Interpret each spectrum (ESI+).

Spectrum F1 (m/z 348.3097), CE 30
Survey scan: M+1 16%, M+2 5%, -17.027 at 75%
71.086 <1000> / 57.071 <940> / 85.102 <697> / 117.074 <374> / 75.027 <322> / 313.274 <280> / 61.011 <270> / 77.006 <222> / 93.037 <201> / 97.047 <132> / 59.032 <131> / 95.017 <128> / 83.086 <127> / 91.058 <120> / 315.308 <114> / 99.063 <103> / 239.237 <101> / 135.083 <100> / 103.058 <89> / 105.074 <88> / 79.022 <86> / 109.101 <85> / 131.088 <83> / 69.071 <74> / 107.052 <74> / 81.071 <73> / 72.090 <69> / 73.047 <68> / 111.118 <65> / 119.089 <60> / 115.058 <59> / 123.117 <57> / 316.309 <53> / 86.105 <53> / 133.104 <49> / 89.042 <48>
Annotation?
Ion C19H42NO4+, likely [M+NH4]+ of C19H38O4; structure open. Estimated probability 0.98. Observed at 18.0 min.
Assigned peaks: 239.237 = C16H31O+; 123.117 = C9H15+; 111.118 = C8H15+; 109.101 = C8H13+; 85.102 = C6H13+; 83.086 = C6H11+; 81.071 = C6H9+; 71.086 = C5H11+; 69.071 = C5H9+; 57.071 = C4H9+

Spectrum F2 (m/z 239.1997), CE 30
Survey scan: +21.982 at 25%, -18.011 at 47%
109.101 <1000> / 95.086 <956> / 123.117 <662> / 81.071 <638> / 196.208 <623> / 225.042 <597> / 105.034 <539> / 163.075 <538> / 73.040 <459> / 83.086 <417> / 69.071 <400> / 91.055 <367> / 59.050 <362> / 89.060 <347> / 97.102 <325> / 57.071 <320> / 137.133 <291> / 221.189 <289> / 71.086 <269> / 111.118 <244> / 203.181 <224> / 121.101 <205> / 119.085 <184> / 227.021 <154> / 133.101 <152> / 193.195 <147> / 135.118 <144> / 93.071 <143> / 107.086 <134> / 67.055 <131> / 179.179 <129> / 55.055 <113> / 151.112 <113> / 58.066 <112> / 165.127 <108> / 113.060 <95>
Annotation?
Ion C15H27O2+, likely [M+H]+ of C15H26O2; structure open. Estimated probability 0.90. Observed at 15.7 min.
Assigned peaks: 203.181 = C15H23+ (2 H2O lost); 193.195 = C14H25+ (CH2O2 lost); 165.127 = C11H17O+ (C4H10O lost); 151.112 = C10H15O+ (C5H12O lost); 137.133 = C10H17+; 135.118 = C10H15+; 123.117 = C9H15+; 121.101 = C9H13+; 119.085 = C9H11+; 113.060 = C6H9O2+; 111.118 = C8H15+; 109.101 = C8H13+; 107.086 = C8H11+; 97.102 = C7H13+; 95.086 = C7H11+; 93.071 = C7H9+; 91.055 = C7H7+; 83.086 = C6H11+; 81.071 = C6H9+; 71.086 = C5H11+; 69.071 = C5H9+; 67.055 = C5H7+; 59.050 = C3H7O+; 57.071 = C4H9+; 55.055 = C4H7+

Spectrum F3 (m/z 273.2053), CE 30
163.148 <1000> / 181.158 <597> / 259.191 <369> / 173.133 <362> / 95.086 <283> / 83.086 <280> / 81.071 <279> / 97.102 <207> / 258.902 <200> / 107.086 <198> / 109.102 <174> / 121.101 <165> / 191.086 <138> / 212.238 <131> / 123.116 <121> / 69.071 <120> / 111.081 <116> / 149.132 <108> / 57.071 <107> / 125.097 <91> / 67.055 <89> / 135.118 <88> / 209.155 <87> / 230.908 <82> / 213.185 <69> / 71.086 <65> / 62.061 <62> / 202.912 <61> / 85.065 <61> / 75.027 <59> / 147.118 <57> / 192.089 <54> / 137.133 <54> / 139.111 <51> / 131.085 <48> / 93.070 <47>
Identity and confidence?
Ion C15H29O4+, likely [M+H]+ of C15H28O4; structure open. Class: Fatty Acyls. Estimated probability 0.95. Observed at 15.3 min.
Ranked candidates for C15H28O4 [M+H]+: 0.15 Dimethyl brassylate, COC(=O)CCCCCCCCCCCC(=O)OC; 0.85 not listed
Assigned peaks: 259.191 = C14H27O4+ (CH2 lost); 213.185 = C13H25O2+ (C2H4O2 lost); 209.155 = C13H21O2+ (C2H8O2 lost); 173.133 = C13H17+; 163.148 = C12H19+; 149.132 = C11H17+; 147.118 = C11H15+; 139.111 = C9H15O+; 137.133 = C10H17+; 135.118 = C10H15+; 131.085 = C10H11+; 125.097 = C8H13O+; 123.116 = C9H15+; 121.101 = C9H13+; 111.081 = C7H11O+; 109.102 = C8H13+; 107.086 = C8H11+; 97.102 = C7H13+; 95.086 = C7H11+; 93.070 = C7H9+; 85.065 = C5H9O+; 83.086 = C6H11+; 81.071 = C6H9+; 71.086 = C5H11+; 69.071 = C5H9+; 67.055 = C5H7+; 57.071 = C4H9+

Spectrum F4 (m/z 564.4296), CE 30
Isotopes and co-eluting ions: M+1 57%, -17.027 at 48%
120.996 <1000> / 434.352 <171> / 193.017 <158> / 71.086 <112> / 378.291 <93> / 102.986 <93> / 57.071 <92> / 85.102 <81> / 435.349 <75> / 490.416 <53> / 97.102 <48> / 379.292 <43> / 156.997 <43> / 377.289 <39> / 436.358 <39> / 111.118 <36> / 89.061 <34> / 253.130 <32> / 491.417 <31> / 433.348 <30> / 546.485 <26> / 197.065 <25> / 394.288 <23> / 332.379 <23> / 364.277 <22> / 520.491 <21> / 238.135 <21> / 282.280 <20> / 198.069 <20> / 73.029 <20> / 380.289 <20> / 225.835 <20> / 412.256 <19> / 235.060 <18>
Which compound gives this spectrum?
Ion C30H62NO6S+, likely [M+NH4]+ of C30H58O6S; structure open. Estimated probability 0.92. Observed at 18.6 min.
Ranked candidates for C30H58O6S [M+NH4]+: 0.08 Propanoic acid, 3,3'-sulfonylbis-, didodecyl ester, CCCCCCCCCCCCOC(=O)CCS(=O)(=O)CCC(=O)OCCCCCCCCCCCC; 0.03 CCCCCCCCCCC(C)OC(=O)CCS(=O)(=O)CCC(=O)OC(C)CCCCCCCCCC (in silico); 0.89 not listed
Assigned peaks: 435.349 = C27H47O4+; 193.017 = C6H9O5S+; 120.996 = C3H5O3S+; 102.986 = C3H3O2S+; 97.102 = C7H13+; 85.102 = C6H13+; 71.086 = C5H11+; 57.071 = C4H9+

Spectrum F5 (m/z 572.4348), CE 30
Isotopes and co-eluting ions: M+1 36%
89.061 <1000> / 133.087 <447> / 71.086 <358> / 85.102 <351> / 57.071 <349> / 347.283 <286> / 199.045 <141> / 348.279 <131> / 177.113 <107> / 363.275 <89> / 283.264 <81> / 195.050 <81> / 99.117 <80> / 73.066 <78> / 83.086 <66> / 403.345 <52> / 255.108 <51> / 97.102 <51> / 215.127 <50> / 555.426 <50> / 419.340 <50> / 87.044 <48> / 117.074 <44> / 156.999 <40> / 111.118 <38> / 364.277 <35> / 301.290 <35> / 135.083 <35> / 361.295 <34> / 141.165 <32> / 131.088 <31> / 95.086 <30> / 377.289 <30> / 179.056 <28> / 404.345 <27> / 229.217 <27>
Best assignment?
Ion C28H62NO10+, likely [M+NH4]+ of C28H58O10; structure open. Class: Organooxygen compounds. Estimated probability 0.94. Observed at 16.6 min.
Ranked candidates for C28H58O10 [M+NH4]+: 0.53 CCCCCCCCCCOCCOCCOCCOCCOCCOCCOCCOCCOCCO; 0.04 CC(C)CCCCCCCOCCOCCOCCOCCOCCOCCOCCOCCOCCO; 0.43 not listed
Assigned peaks: 283.264 = C18H35O2+; 255.108 = C9H19O8+; 199.045 = C5H11O8+; 195.050 = C6H11O7+; 177.113 = C8H17O4+; 133.087 = C6H13O3+; 99.117 = C7H15+; 97.102 = C7H13+; 89.061 = C4H9O2+; 87.044 = C4H7O2+; 85.102 = C6H13+; 83.086 = C6H11+; 73.066 = C4H9O+; 71.086 = C5H11+; 57.071 = C4H9+

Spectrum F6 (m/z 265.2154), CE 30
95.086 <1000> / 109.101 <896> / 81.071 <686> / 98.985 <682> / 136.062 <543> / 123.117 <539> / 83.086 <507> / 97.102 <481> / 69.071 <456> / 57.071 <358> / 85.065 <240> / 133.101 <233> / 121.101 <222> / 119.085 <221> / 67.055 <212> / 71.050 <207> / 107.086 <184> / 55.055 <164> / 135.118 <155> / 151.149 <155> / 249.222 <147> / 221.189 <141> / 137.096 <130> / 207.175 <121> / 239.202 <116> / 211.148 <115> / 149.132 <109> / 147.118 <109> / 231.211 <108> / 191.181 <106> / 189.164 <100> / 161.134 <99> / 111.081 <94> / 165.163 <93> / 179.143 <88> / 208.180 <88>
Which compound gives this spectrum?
Composition C17H29O2+; not identified further. Estimated probability 1.00. Observed at 15.6 min.
Ranked candidates for C17H28O2 [M+H]+: 0.40 3,7,11-Trimethyl-2,6,10-dodecatrienyl acetate, CC(=O)OCC=C(C)CCC=C(C)CCC=C(C)C; 0.60 not listed
Assigned peaks: 239.202 = C15H27O2+ (C2H2 lost); 207.175 = C14H23O+ (C3H6O lost); 189.164 = C14H21+ (C3H8O2 lost); 161.134 = C12H17+; 151.149 = C11H19+; 149.132 = C11H17+; 147.118 = C11H15+; 137.096 = C9H13O+; 135.118 = C10H15+; 133.101 = C10H13+; 123.117 = C9H15+; 121.101 = C9H13+; 119.085 = C9H11+; 111.081 = C7H11O+; 109.101 = C8H13+; 107.086 = C8H11+; 97.102 = C7H13+; 95.086 = C7H11+; 85.065 = C5H9O+; 83.086 = C6H11+; 81.071 = C6H9+; 71.050 = C4H7O+; 69.071 = C5H9+; 67.055 = C5H7+; 57.071 = C4H9+; 55.055 = C4H7+

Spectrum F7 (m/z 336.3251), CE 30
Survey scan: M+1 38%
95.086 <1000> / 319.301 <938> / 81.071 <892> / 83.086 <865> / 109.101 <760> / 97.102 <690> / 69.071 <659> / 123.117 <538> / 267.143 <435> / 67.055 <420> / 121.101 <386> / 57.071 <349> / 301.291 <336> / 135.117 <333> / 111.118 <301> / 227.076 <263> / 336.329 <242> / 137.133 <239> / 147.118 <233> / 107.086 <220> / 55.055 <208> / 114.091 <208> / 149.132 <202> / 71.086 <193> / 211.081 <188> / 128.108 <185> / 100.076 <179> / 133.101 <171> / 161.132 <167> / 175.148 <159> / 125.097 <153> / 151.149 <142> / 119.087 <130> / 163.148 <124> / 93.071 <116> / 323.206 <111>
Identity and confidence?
Ion C22H42NO+, likely [M+H]+ of C22H41NO; structure open. Estimated probability 0.91. Observed at 17.8 min.
Assigned peaks: 336.329 = precursor; 319.301 = C22H39O+ (NH3 lost); 301.291 = C22H37+ (H2O + NH3 lost); 175.148 = C13H19+; 163.148 = C12H19+; 151.149 = C11H19+; 147.118 = C11H15+; 137.133 = C10H17+; 135.117 = C10H15+; 133.101 = C10H13+; 128.108 = C7H14NO+; 125.097 = C8H13O+; 123.117 = C9H15+; 121.101 = C9H13+; 119.087 = C9H11+; 114.091 = C6H12NO+; 111.118 = C8H15+; 109.101 = C8H13+; 107.086 = C8H11+; 100.076 = C5H10NO+; 97.102 = C7H13+; 95.086 = C7H11+; 93.071 = C7H9+; 83.086 = C6H11+; 81.071 = C6H9+; 71.086 = C5H11+; 69.071 = C5H9+; 67.055 = C5H7+; 57.071 = C4H9+; 55.055 = C4H7+

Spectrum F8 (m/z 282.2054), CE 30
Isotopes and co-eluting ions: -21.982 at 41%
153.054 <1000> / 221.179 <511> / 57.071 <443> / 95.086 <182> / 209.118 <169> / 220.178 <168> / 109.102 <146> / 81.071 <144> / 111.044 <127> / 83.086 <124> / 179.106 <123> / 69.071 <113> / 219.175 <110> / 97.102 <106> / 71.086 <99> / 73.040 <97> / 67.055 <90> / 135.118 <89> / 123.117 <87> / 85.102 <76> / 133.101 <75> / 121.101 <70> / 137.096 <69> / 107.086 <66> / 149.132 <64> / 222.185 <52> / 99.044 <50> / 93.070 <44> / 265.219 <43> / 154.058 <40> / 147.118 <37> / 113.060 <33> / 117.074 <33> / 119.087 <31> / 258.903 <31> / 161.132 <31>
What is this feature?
Ion C16H28NO3+, likely [M+NH4]+ of C16H24O3; structure open. Estimated probability 0.97. Observed at 15.3 min.
Assigned peaks: 219.175 = C15H23O+ (CH5NO2 lost); 209.118 = C12H17O3+ (C4H11N lost); 179.106 = C11H15O2+; 153.054 = C8H9O3+; 149.132 = C11H17+; 137.096 = C9H13O+; 135.118 = C10H15+; 133.101 = C10H13+; 123.117 = C9H15+; 121.101 = C9H13+; 111.044 = C6H7O2+; 109.102 = C8H13+; 107.086 = C8H11+; 99.044 = C5H7O2+; 97.102 = C7H13+; 95.086 = C7H11+; 93.070 = C7H9+; 85.102 = C6H13+; 83.086 = C6H11+; 81.071 = C6H9+; 71.086 = C5H11+; 69.071 = C5H9+; 67.055 = C5H7+; 57.071 = C4H9+

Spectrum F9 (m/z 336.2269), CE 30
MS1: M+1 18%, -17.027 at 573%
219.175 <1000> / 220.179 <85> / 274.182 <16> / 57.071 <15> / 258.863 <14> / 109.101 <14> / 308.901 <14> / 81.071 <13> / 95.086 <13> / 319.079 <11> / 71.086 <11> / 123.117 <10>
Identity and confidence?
Formula C18H29N3O3 ([M+H]+), rings plus double bonds: 6. No structure assigned. Observed at 16.1 min.
Assigned peaks: 219.175 = C15H23O+

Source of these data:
Sample origin: Homo sapiens
Instrument: Agilent 6545 QTOF
Material: breast cancer cells
Strain: MDA-MB-231
Genotype: control (empty vector)
Extract: 80% methanol
Sample: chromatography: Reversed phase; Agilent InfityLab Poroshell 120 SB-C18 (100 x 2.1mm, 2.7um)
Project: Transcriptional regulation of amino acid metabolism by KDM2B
